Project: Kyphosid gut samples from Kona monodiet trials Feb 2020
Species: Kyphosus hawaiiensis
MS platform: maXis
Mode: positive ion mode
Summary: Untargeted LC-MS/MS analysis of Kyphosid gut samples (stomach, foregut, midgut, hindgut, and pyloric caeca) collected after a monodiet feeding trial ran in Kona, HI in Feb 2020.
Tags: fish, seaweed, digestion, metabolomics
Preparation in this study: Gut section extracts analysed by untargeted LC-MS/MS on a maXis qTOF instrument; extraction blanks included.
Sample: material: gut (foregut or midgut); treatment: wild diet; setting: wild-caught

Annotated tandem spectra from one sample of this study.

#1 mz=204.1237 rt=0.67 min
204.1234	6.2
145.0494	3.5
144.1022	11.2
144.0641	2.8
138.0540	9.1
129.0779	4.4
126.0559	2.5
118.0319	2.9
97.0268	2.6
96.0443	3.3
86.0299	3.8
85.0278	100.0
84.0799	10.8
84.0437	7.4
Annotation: The ion is C9H18NO4+.
Assigned peaks: 84.0437 = C4H6NO+; 84.0799 = C5H10N+; 85.0278 = C4H5O2+; 138.0540 = C7H8NO2+ (C2H10O2 lost); 144.1022 = C7H14NO2+ (C2H4O2 lost); 204.1234 = C9H18NO4+ precursor

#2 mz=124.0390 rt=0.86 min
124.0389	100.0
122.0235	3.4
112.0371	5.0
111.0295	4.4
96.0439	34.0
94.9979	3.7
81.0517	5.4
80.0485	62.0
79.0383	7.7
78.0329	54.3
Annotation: [M+H]+ of nicotinic acid (C6H5NO2); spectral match. O=C(O)c1cccnc1 Ambiguous: Isonicotinic acid (O=C(O)c1ccncc1) fits too. Compound class: Pyridines and derivatives.
Assigned peaks: 78.0329 = C5H4N+ (CH2O2 lost); 80.0485 = C5H6N+ (CO2 lost); 96.0439 = C5H6NO+ (CO lost); 124.0389 = C6H6NO2+ precursor

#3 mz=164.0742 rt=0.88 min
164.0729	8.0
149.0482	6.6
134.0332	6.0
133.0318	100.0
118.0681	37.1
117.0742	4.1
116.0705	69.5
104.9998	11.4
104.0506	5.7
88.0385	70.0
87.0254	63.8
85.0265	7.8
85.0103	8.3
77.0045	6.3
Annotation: The ion is C6H14NO2S+. Class: Carboxylic acids and derivatives.
Assigned peaks: 77.0045 = C2H5OS+ (C4H9NO lost); 85.0103 = C4H5S+ (C2H9NO2 lost); 87.0254 = C4H7S+ (C2H7NO2 lost); 88.0385 = C3H6NO2+ (C3H8S lost); 104.9998 = C3H5O2S+ (C3H9N lost); 116.0705 = C5H10NO2+ (CH4S lost); 118.0681 = C5H12NS+ (CH2O2 lost); 133.0318 = C5H9O2S+ (CH5N lost); 164.0729 = C6H14NO2S+ precursor

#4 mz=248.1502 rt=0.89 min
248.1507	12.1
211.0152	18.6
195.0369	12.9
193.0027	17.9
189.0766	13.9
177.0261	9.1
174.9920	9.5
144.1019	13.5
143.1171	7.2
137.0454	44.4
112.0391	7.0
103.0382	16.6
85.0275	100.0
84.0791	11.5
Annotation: Lipid: CAR 4:0;O (C11H21NO5, [M+H]+).
Assigned peaks: 85.0275 = C4H5O2+; 103.0382 = C4H7O3+; 112.0391 = C5H6NO2+; 144.1019 = C7H14NO2+; 248.1507 = C11H22NO5+ precursor

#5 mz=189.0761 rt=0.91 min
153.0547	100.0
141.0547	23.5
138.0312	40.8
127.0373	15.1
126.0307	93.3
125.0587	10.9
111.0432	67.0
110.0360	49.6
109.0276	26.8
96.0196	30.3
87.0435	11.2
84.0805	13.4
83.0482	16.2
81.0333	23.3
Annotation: Level 4: C8H12O5 | [M+H]+.
Assigned peaks: 81.0333 = C5H5O+; 83.0482 = C5H7O+; 87.0435 = C4H7O2+; 96.0196 = C5H4O2+•; 109.0276 = C6H5O2+ (C2H8O3 lost); 110.0360 = C6H6O2+•; 111.0432 = C6H7O2+ (C2H6O3 lost); 125.0587 = C7H9O2+ (CH2O2 + H2O lost); 126.0307 = C6H6O3+•; 138.0312 = C7H6O3+•; 141.0547 = C7H9O3+ (CH4O2 lost); 153.0547 = C8H9O3+ (2 H2O lost)

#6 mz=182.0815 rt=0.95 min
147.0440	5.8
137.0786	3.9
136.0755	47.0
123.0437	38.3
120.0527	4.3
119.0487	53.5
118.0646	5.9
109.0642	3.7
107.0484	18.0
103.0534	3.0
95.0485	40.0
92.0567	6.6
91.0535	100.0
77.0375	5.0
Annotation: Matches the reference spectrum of Tyrosine. Formula C9H11NO3, ion [M+H]+, structure NC(Cc1ccc(O)cc1)C(=O)O. Compound class: Organic acids and derivatives / Carboxylic acids and derivatives.
Assigned peaks: 77.0375 = C6H5+ phenyl; 91.0535 = C7H7+ benzyl/tropylium; 95.0485 = C6H7O+ (C3H5NO2 lost); 103.0534 = C8H7+ (CH5NO3 lost); 107.0484 = C7H7O+ hydroxybenzyl; 109.0642 = C7H9O+ (C2H3NO2 lost); 118.0646 = C8H8N+ (CH2O2 + H2O lost); 119.0487 = C8H7O+ (CH5NO2 lost); 123.0437 = C7H7O2+ (C2H5NO lost); 136.0755 = C8H10NO+ tyrosine immonium; 147.0440 = C9H7O2+ (H2O + NH3 lost)

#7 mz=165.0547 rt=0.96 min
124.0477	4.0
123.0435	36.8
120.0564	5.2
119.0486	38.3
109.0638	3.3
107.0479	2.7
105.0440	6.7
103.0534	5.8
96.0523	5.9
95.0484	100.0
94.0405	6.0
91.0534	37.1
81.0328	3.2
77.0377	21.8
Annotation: The ion is C9H9O3+.
Assigned peaks: 77.0377 = C6H5+ (C3H4O3 lost); 91.0534 = C7H7+ (C2H2O3 lost); 95.0484 = C6H7O+ (C3H2O2 lost); 103.0534 = C8H7+ (CH2O3 lost); 119.0486 = C8H7O+ (CH2O2 lost); 123.0435 = C7H7O2+ (C2H2O lost)

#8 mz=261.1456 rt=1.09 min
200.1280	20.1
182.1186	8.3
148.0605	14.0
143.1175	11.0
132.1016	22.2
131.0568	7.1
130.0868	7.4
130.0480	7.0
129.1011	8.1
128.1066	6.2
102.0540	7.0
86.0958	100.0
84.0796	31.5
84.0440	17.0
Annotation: Likely formula C11H20N2O5 ([M+H]+, ion C11H21N2O5+). Class: Carboxylic acids and derivatives.
Candidates for C11H20N2O5 [M+H]+, with the chance of each: gamma-Glutamylleucine, CC(C)CC(NC(=O)CCC(N)C(=O)O)C(=O)O (0.22); gamma-Glu-Ile, CCC(C)C(NC(=O)CCC(N)C(=O)O)C(=O)O (0.09); 2-[[(4S)-4-amino-4-carboxybutanoyl]amino]hexanoic acid, CCCCC(NC(=O)CCC(N)C(=O)O)C(=O)O (0.05); Glu-Leu, CC(C)CC(NC(=O)C(N)CCC(=O)O)C(=O)O (0.04); something else (0.60)
Assigned peaks: 84.0440 = C4H6NO+; 84.0796 = C5H10N+; 86.0958 = C5H12N+; 102.0540 = C4H8NO2+; 128.1066 = C7H14NO+; 129.1011 = C6H13N2O+; 130.0868 = C6H12NO2+; 132.1016 = C6H14NO2+; 143.1175 = C7H15N2O+; 148.0605 = C5H10NO4+; 200.1280 = C10H18NO3+ (CH3NO2 lost)

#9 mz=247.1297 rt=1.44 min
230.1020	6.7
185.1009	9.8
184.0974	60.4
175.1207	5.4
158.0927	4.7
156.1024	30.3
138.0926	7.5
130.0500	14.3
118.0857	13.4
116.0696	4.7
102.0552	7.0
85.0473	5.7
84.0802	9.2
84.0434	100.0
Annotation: Likely formula C10H18N2O5 ([M+H]+, ion C10H19N2O5+). Class: Carboxylic acids and derivatives.
Candidates for C10H18N2O5 [M+H]+, with the chance of each: gamma-glutamylvaline, CC(C)C(NC(=O)CCC(N)C(=O)O)C(=O)O (0.45); 2-amino-5-[[(1S)-1-carboxybutyl]amino]-5-oxopentanoic acid, CCCC(NC(=O)CCC(N)C(=O)O)C(=O)O (0.05); something else (0.50)
Assigned peaks: 84.0434 = C4H6NO+; 84.0802 = C5H10N+; 102.0552 = C4H8NO2+; 116.0696 = C5H10NO2+; 118.0857 = C5H12NO2+; 130.0500 = C5H8NO3+; 156.1024 = C8H14NO2+ (C2H5NO3 lost); 184.0974 = C9H14NO3+ (CH5NO2 lost); 230.1020 = C10H16NO5+ (NH3 lost)

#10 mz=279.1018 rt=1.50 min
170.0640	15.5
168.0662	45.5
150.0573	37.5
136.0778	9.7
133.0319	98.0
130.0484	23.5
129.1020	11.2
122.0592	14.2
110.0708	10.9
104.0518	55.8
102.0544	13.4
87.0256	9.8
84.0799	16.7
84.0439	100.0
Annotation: Tentative: gamma-Glutamylmethionine (C10H18N2O5S, [M+H]+), CSCCC(NC(=O)CCC(N)C(=O)O)C(=O)O, or a close isomer. Compound class: Organic acids and derivatives > Carboxylic acids and derivatives.
Assigned peaks: 84.0439 = C4H6NO+; 87.0256 = C4H7S+; 102.0544 = C4H8NO2+; 104.0518 = C4H10NS+; 122.0592 = C7H8NO+; 133.0319 = C5H9O2S+; 150.0573 = C5H12NO2S+

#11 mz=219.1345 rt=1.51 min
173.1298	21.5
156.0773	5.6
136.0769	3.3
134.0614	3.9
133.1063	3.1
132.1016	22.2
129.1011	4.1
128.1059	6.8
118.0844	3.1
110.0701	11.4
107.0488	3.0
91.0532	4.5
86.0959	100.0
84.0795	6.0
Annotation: Likely formula C9H18N2O4 ([M+H]+, ion C9H19N2O4+). Class: Carboxylic acids and derivatives.
Candidates for C9H18N2O4 [M+H]+, with the chance of each: Serylleucine, CC(C)CC(NC(=O)C(N)CO)C(=O)O (0.30); Ser-Ile, CCC(C)C(NC(=O)C(N)CO)C(=O)O (0.06); something else (0.64)
Assigned peaks: 86.0959 = C5H12N+; 91.0532 = C7H7+; 128.1059 = C7H14NO+ (C2H5NO3 lost); 129.1011 = C6H13N2O+ (C3H6O3 lost); 132.1016 = C6H14NO2+ (C3H5NO2 lost)

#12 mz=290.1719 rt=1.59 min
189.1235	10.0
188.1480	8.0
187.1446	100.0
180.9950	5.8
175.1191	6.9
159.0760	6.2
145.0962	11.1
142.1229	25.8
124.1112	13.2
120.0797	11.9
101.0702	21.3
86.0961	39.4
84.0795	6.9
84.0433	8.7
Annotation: Likely formula C12H23N3O5 ([M+H]+, ion C12H24N3O5+).
Candidates for C12H23N3O5 [M+H]+, with the chance of each: Thr-Ile-Gly, CCC(C)C(NC(=O)C(N)C(C)O)C(=O)NCC(=O)O (0.07); Thr-Leu-Gly, CC(C)CC(NC(=O)C(N)C(C)O)C(=O)NCC(=O)O (0.05); something else (0.88)
Assigned peaks: 84.0433 = C4H6NO+; 86.0961 = C5H12N+; 101.0702 = C4H9N2O+; 120.0797 = C8H10N+; 124.1112 = C8H14N+; 142.1229 = C8H16NO+; 145.0962 = C6H13N2O2+; 159.0760 = C6H11N2O3+; 187.1446 = C9H19N2O2+; 189.1235 = C8H17N2O3+

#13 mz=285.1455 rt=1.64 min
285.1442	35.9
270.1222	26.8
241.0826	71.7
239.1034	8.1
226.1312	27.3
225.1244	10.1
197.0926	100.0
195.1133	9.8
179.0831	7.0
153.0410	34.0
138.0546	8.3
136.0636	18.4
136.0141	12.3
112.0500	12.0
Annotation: C13H20N2O5, [M+H]+: Palythene or an isomer (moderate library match). CC=CNC1=C(OC)C(=NCC(=O)O)CC(O)(CO)C1 Alternative with the same formula: CCC=NC1=C(OC)C(=NCC(=O)O)CC(O)(CO)C1. Belongs to Organic acids and derivatives / Carboxylic acids and derivatives.
Assigned peaks: 138.0546 = C7H8NO2+; 195.1133 = C10H15N2O2+ (C3H6O3 lost); 197.0926 = C9H13N2O3+ (C4H8O2 lost); 226.1312 = C11H18N2O3+•; 239.1034 = C11H15N2O4+ (C2H6O lost); 241.0826 = C10H13N2O5+ (C3H8 lost); 285.1442 = C13H21N2O5+ precursor

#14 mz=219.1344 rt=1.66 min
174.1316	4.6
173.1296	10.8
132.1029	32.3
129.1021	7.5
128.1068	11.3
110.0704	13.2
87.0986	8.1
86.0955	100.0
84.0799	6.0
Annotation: Likely formula C9H18N2O4 ([M+H]+, ion C9H19N2O4+). Class: Carboxylic acids and derivatives.
Candidates for C9H18N2O4 [M+H]+, with the chance of each: Serylleucine, CC(C)CC(NC(=O)C(N)CO)C(=O)O (0.30); Ser-Ile, CCC(C)C(NC(=O)C(N)CO)C(=O)O (0.06); something else (0.64)
Assigned peaks: 84.0799 = C5H10N+; 86.0955 = C5H12N+; 128.1068 = C7H14NO+ (C2H5NO3 lost); 129.1021 = C6H13N2O+ (C3H6O3 lost)

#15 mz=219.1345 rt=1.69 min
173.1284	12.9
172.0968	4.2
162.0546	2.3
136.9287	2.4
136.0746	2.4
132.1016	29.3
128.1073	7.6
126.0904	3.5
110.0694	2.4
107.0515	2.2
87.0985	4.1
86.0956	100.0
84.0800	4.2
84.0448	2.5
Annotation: Likely formula C9H18N2O4 ([M+H]+, ion C9H19N2O4+). Class: Carboxylic acids and derivatives.
Candidates for C9H18N2O4 [M+H]+, with the chance of each: Serylleucine, CC(C)CC(NC(=O)C(N)CO)C(=O)O (0.30); Ser-Ile, CCC(C)C(NC(=O)C(N)CO)C(=O)O (0.06); something else (0.64)
Assigned peaks: 84.0800 = C5H10N+; 86.0956 = C5H12N+; 128.1073 = C7H14NO+ (C2H5NO3 lost); 132.1016 = C6H14NO2+ (C3H5NO2 lost); 172.0968 = C8H14NO3+ (CH5NO lost); 173.1284 = C8H17N2O2+ (CH2O2 lost)

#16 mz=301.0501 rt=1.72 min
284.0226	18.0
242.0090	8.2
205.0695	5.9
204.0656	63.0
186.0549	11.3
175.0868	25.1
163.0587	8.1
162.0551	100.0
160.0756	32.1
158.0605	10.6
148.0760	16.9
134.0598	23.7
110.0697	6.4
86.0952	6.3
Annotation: Likely formula C11H12N2O6S ([M+H]+, ion C11H13N2O6S+).
Candidates for C11H12N2O6S [M+H]+, with the chance of each: NC(Cc1c[nH]c2ccc(OS(=O)(=O)O)cc12)C(=O)O (in silico) (0.07); NC(Cc1c[nH]c2cc(OS(=O)(=O)O)ccc12)C(=O)O (in silico) (0.06); something else (0.87)
Assigned peaks: 134.0598 = C8H8NO+; 148.0760 = C9H10NO+; 158.0605 = C10H8NO+; 160.0756 = C10H10NO+; 162.0551 = C9H8NO2+; 175.0868 = C10H11N2O+; 204.0656 = C11H10NO3+ (H3NO3S lost); 284.0226 = C11H10NO6S+ (NH3 lost)

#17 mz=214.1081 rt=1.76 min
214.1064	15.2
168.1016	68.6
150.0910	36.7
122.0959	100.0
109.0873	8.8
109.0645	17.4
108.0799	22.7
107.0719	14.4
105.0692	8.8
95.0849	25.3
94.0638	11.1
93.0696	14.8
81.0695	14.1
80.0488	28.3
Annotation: Level 3: C10H15NO4 | [M+H]+ | kainic acid or isomer | C=C(C)C1CNC(C(=O)O)C1CC(=O)O. (Organic acids and derivatives > Carboxylic acids and derivatives).
Assigned peaks: 80.0488 = C5H6N+; 81.0695 = C6H9+; 93.0696 = C7H9+; 95.0849 = C7H11+; 105.0692 = C8H9+; 108.0799 = C7H10N+; 109.0645 = C7H9O+; 122.0959 = C8H12N+ (C2H4O4 lost); 150.0910 = C9H12NO+ (CH2O2 + H2O lost); 168.1016 = C9H14NO2+ (CH2O2 lost); 214.1064 = C10H16NO4+ precursor

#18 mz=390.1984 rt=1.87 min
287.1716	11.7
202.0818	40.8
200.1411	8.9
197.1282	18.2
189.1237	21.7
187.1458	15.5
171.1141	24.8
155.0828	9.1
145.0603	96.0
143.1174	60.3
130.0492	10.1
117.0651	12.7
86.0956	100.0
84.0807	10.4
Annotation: Likely formula C15H27N5O7 ([M+H]+, ion C15H28N5O7+). Class: Polypeptides.
Assigned peaks: 84.0807 = C5H10N+; 86.0956 = C5H12N+; 117.0651 = C4H9N2O2+; 130.0492 = C5H8NO3+; 143.1174 = C7H15N2O+; 145.0603 = C5H9N2O3+; 189.1237 = C8H17N2O3+; 197.1282 = C10H17N2O2+; 202.0818 = C7H12N3O4+; 287.1716 = C12H23N4O4+

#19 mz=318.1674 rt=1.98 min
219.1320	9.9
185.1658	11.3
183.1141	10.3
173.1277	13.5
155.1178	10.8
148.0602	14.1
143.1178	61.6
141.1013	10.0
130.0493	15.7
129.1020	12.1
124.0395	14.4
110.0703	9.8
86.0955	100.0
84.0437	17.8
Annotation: Likely formula C13H23N3O6 ([M+H]+, ion C13H24N3O6+).
Candidates for C13H23N3O6 [M+H]+, with the chance of each: Leu-Gly-Glu, CC(C)CC(N)C(=O)NCC(=O)NC(CCC(=O)O)C(=O)O (0.09); Ile-Gly-Glu, CCC(C)C(N)C(=O)NCC(=O)NC(CCC(=O)O)C(=O)O (0.04); something else (0.87)
Assigned peaks: 84.0437 = C4H6NO+; 86.0955 = C5H12N+; 110.0703 = C5H8N3+; 124.0395 = C6H6NO2+; 129.1020 = C6H13N2O+; 130.0493 = C5H8NO3+; 141.1013 = C7H13N2O+; 143.1178 = C7H15N2O+; 148.0602 = C5H10NO4+; 155.1178 = C8H15N2O+; 173.1277 = C8H17N2O2+; 219.1320 = C9H19N2O4+ (C4H5NO2 lost)

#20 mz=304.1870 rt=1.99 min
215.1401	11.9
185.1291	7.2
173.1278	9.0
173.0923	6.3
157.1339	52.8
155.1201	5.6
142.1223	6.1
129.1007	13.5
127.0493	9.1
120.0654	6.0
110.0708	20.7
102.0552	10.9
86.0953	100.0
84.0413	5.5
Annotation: Likely formula C13H25N3O5 ([M+H]+, ion C13H26N3O5+). Class: Polypeptides.
Candidates for C13H25N3O5 [M+H]+, with the chance of each: Ala-Ile-Thr, CCC(C)C(NC(=O)C(C)N)C(=O)NC(C(=O)O)C(C)O (0.07); Ala-Leu-Thr, CC(C)CC(NC(=O)C(C)N)C(=O)NC(C(=O)O)C(C)O (0.05); something else (0.88)
Assigned peaks: 86.0953 = C5H12N+; 102.0552 = C4H8NO2+; 110.0708 = C5H8N3+; 120.0654 = C4H10NO3+; 127.0493 = C5H7N2O2+; 142.1223 = C8H16NO+; 157.1339 = C8H17N2O+; 173.0923 = C7H13N2O3+; 173.1278 = C8H17N2O2+; 215.1401 = C13H17N3+•

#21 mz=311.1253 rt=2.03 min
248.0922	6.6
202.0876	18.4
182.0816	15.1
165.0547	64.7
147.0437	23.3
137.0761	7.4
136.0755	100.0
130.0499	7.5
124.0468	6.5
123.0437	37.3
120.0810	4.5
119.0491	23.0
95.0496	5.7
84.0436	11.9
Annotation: [M+H]+ of Glutamyltyrosine (C14H18N2O6); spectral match. NC(CCC(=O)NC(Cc1ccc(O)cc1)C(=O)O)C(=O)O. Class: Organic acids and derivatives > Carboxylic acids and derivatives.
Assigned peaks: 84.0436 = C4H6NO+; 95.0496 = C6H7O+; 119.0491 = C8H7O+; 123.0437 = C7H7O2+; 130.0499 = C5H8NO3+; 136.0755 = C8H10NO+ tyrosine immonium; 147.0437 = C9H7O2+; 165.0547 = C9H9O3+; 182.0816 = C9H12NO3+; 248.0922 = C13H14NO4+ (CH5NO2 lost)

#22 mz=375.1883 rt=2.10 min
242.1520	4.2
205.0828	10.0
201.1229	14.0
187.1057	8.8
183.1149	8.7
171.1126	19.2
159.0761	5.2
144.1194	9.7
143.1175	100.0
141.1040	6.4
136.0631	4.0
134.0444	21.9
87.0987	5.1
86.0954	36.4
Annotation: Likely formula C15H26N4O7 ([M+H]+, ion C15H27N4O7+). Class: Polypeptides.
Assigned peaks: 86.0954 = C5H12N+; 134.0444 = C4H8NO4+; 143.1175 = C7H15N2O+; 159.0761 = C6H11N2O3+; 171.1126 = C8H15N2O2+; 201.1229 = C9H17N2O3+; 205.0828 = C10H11N3O2+•

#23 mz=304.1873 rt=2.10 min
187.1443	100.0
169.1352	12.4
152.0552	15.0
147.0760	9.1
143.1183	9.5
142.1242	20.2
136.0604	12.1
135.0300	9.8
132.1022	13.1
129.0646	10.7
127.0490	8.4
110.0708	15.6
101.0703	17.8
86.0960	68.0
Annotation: Likely formula C13H25N3O5 ([M+H]+, ion C13H26N3O5+).
Candidates for C13H25N3O5 [M+H]+, with the chance of each: Thr-Ile-Ala, CCC(C)C(NC(=O)C(N)C(C)O)C(=O)NC(C)C(=O)O (0.15); Thr-Leu-Ala, CC(C)CC(NC(=O)C(N)C(C)O)C(=O)NC(C)C(=O)O (0.08); something else (0.77)
Assigned peaks: 86.0960 = C5H12N+; 101.0703 = C4H9N2O+; 110.0708 = C5H8N3+; 127.0490 = C5H7N2O2+; 129.0646 = C5H9N2O2+; 132.1022 = C6H14NO2+; 136.0604 = C4H10NO4+; 143.1183 = C7H15N2O+; 147.0760 = C5H11N2O3+; 152.0552 = C4H10NO5+; 187.1443 = C9H19N2O2+

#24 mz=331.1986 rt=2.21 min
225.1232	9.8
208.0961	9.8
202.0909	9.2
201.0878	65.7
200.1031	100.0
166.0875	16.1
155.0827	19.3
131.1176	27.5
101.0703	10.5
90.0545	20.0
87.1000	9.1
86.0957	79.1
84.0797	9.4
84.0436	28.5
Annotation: Likely formula C14H26N4O5 ([M+H]+, ion C14H27N4O5+).
Candidates for C14H26N4O5 [M+H]+, with the chance of each: Leu-Gln-Ala, CC(C)CC(N)C(=O)NC(CCC(N)=O)C(=O)NC(C)C(=O)O (0.06); Ile-Gln-Ala, CCC(C)C(N)C(=O)NC(CCC(N)=O)C(=O)NC(C)C(=O)O (0.05); something else (0.89)
Assigned peaks: 84.0436 = C4H6NO+; 84.0797 = C5H10N+; 86.0957 = C5H12N+; 90.0545 = C3H8NO2+; 101.0703 = C4H9N2O+; 131.1176 = C6H15N2O+; 200.1031 = C8H14N3O3+; 208.0961 = C11H14NO3+; 225.1232 = C11H17N2O3+

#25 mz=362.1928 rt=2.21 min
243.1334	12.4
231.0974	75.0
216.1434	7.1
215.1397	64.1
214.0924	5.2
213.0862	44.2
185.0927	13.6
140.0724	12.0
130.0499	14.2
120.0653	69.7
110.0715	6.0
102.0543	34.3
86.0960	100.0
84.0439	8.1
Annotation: Likely formula C15H27N3O7 ([M+H]+, ion C15H28N3O7+). Class: Polypeptides.
Candidates for C15H27N3O7 [M+H]+, with the chance of each: Leu-Glu-Thr, CC(C)CC(N)C(=O)NC(CCC(=O)O)C(=O)NC(C(=O)O)C(C)O (0.07); Ile-Glu-Thr, CCC(C)C(N)C(=O)NC(CCC(=O)O)C(=O)NC(C(=O)O)C(C)O (0.03); something else (0.90)
Assigned peaks: 84.0439 = C4H6NO+; 86.0960 = C5H12N+; 102.0543 = C4H8NO2+; 110.0715 = C5H8N3+; 120.0653 = C4H10NO3+; 130.0499 = C5H8NO3+; 213.0862 = C9H13N2O4+; 215.1397 = C10H19N2O3+; 231.0974 = C9H15N2O5+; 243.1334 = C11H19N2O4+

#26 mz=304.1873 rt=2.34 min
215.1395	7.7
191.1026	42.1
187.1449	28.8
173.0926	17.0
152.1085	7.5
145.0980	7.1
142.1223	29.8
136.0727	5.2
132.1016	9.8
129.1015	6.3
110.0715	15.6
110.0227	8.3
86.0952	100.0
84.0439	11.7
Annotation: Likely formula C13H25N3O5 ([M+H]+, ion C13H26N3O5+). Class: Polypeptides.
Candidates for C13H25N3O5 [M+H]+, with the chance of each: Ile-Thr-Ala, CCC(C)C(N)C(=O)NC(C(=O)NC(C)C(=O)O)C(C)O (0.45); Leu-Thr-Ala, CC(C)CC(N)C(=O)NC(C(=O)NC(C)C(=O)O)C(C)O (0.06); something else (0.49)
Assigned peaks: 84.0439 = C4H6NO+; 86.0952 = C5H12N+; 110.0227 = C5H4NO2+; 110.0715 = C5H8N3+; 129.1015 = C6H13N2O+; 132.1016 = C6H14NO2+; 142.1223 = C8H16NO+; 191.1026 = C7H15N2O4+; 215.1395 = C10H19N2O3+ (C3H7NO2 lost)

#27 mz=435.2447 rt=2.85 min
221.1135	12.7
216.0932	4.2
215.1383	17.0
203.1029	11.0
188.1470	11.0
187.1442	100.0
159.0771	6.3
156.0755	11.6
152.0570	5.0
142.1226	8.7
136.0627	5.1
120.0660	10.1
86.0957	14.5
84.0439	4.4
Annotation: Likely formula C18H34N4O8 ([M+H]+, ion C18H35N4O8+). Class: Polypeptides.
Candidates for C18H34N4O8 [M+H]+, with the chance of each: CC(C)CC(NC(=O)C(N)C(C)O)C(=O)NC(C(=O)NC(C(=O)O)C(C)O)C(C)O (in silico) (0.05); CCC(C)C(NC(=O)C(N)C(C)O)C(=O)NC(C(=O)NC(C(=O)O)C(C)O)C(C)O (in silico) (0.05); something else (0.90)
Assigned peaks: 84.0439 = C4H6NO+; 86.0957 = C5H12N+; 120.0660 = C4H10NO3+; 142.1226 = C8H16NO+; 156.0755 = C6H10N3O2+; 187.1442 = C9H19N2O2+; 203.1029 = C8H15N2O4+; 215.1383 = C10H19N2O3+; 221.1135 = C8H17N2O5+

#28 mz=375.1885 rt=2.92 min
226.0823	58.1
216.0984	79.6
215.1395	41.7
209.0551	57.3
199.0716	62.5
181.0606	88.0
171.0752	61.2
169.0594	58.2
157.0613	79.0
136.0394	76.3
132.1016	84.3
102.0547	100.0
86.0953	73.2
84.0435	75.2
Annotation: Likely formula C15H26N4O7 ([M+H]+, ion C15H27N4O7+).
Candidates for C15H26N4O7 [M+H]+, with the chance of each: Asn-Glu-Leu, CC(C)CC(NC(=O)C(CCC(=O)O)NC(=O)C(N)CC(N)=O)C(=O)O (0.13); Asn-Glu-Ile, CCC(C)C(NC(=O)C(CCC(=O)O)NC(=O)C(N)CC(N)=O)C(=O)O (0.09); something else (0.78)
Assigned peaks: 84.0435 = C4H6NO+; 86.0953 = C5H12N+; 102.0547 = C4H8NO2+; 132.1016 = C6H14NO2+; 136.0394 = C7H6NO2+; 169.0594 = C7H9N2O3+; 171.0752 = C7H11N2O3+; 181.0606 = C8H9N2O3+; 199.0716 = C8H11N2O4+; 215.1395 = C10H19N2O3+; 226.0823 = C9H12N3O4+

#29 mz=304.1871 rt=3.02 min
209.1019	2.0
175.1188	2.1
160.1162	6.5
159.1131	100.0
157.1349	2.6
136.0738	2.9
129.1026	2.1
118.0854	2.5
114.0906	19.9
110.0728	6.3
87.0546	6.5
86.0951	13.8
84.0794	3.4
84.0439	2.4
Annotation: Likely formula C13H25N3O5 ([M+H]+, ion C13H26N3O5+).
Candidates for C13H25N3O5 [M+H]+, with the chance of each: Ser-Val-Val, CC(C)C(NC(=O)C(NC(=O)C(N)CO)C(C)C)C(=O)O (0.21); something else (0.79)
Assigned peaks: 87.0546 = C3H7N2O+; 114.0906 = C6H12NO+; 159.1131 = C7H15N2O2+

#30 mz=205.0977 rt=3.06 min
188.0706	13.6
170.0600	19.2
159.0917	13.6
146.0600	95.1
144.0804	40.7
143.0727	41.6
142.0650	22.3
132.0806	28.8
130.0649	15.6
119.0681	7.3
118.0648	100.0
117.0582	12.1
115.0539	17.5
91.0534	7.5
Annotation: [M+H]+, C11H12N2O2, NC(Cc1c[nH]c2ccccc12)C(=O)O, Tryptophan [level 2]. (Organoheterocyclic compounds / Indoles and derivatives).
Assigned peaks: 91.0534 = C7H7+; 115.0539 = C9H7+ (C2H6N2O2 lost); 118.0648 = C8H8N+ (C3H5NO2 lost); 130.0649 = C9H8N+ indolylmethyl (quinolinium); 132.0806 = C9H10N+ (C2H3NO2 lost); 142.0650 = C10H8N+ (CH5NO2 lost); 143.0727 = C10H9N+•; 144.0804 = C10H10N+ (CH3NO2 lost); 146.0600 = C9H8NO+ (C2H5NO lost); 159.0917 = C10H11N2+ tryptophan immonium; 170.0600 = C11H8NO+ (H2O + NH3 lost); 188.0706 = C11H10NO2+ (NH3 lost)

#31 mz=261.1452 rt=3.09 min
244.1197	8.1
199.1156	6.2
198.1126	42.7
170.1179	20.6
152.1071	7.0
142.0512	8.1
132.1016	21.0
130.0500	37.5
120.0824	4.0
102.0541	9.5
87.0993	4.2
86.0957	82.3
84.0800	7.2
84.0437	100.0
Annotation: [M+H]+, C11H20N2O5, CC(C)CC(N=C(O)CCC(N)C(=O)O)C(=O)O, gamma-Glutamylleucine [level 2] A positional isomer or stereoisomer could give the same spectrum. (Organic acids and derivatives / Carboxylic acids and derivatives).
Assigned peaks: 84.0437 = C4H6NO+; 86.0957 = C5H12N+; 130.0500 = C5H8NO3+; 132.1016 = C6H14NO2+; 152.1071 = C9H14NO+; 170.1179 = C9H16NO2+ (C2H5NO3 lost); 198.1126 = C10H16NO3+ (CH5NO2 lost)

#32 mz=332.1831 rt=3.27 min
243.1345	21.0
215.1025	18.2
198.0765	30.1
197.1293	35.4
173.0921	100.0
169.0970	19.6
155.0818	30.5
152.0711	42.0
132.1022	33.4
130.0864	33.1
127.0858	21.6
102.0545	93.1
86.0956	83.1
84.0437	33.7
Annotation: Likely formula C14H25N3O6 ([M+H]+, ion C14H26N3O6+).
Assigned peaks: 84.0437 = C4H6NO+; 86.0956 = C5H12N+; 102.0545 = C4H8NO2+; 127.0858 = C6H11N2O+; 130.0864 = C6H12NO2+; 132.1022 = C6H14NO2+; 152.0711 = C8H10NO2+; 155.0818 = C7H11N2O2+; 169.0970 = C8H13N2O2+; 173.0921 = C7H13N2O3+; 198.0765 = C9H12NO4+; 215.1025 = C9H15N2O4+; 243.1345 = C11H19N2O4+ (C3H7NO2 lost)

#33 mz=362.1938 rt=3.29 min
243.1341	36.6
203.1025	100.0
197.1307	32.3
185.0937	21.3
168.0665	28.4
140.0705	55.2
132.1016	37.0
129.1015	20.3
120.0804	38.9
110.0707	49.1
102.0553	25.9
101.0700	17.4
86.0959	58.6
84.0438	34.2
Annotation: Likely formula C15H27N3O7 ([M+H]+, ion C15H28N3O7+).
Candidates for C15H27N3O7 [M+H]+, with the chance of each: Thr-Glu-Leu, CC(C)CC(NC(=O)C(CCC(=O)O)NC(=O)C(N)C(C)O)C(=O)O (0.16); Thr-Glu-Ile, CCC(C)C(NC(=O)C(CCC(=O)O)NC(=O)C(N)C(C)O)C(=O)O (0.14); something else (0.70)
Assigned peaks: 84.0438 = C4H6NO+; 86.0959 = C5H12N+; 101.0700 = C4H9N2O+; 102.0553 = C4H8NO2+; 110.0707 = C5H8N3+; 120.0804 = C8H10N+; 129.1015 = C6H13N2O+; 132.1016 = C6H14NO2+; 140.0705 = C7H10NO2+; 185.0937 = C11H11N3+•; 203.1025 = C8H15N2O4+; 243.1341 = C11H19N2O4+
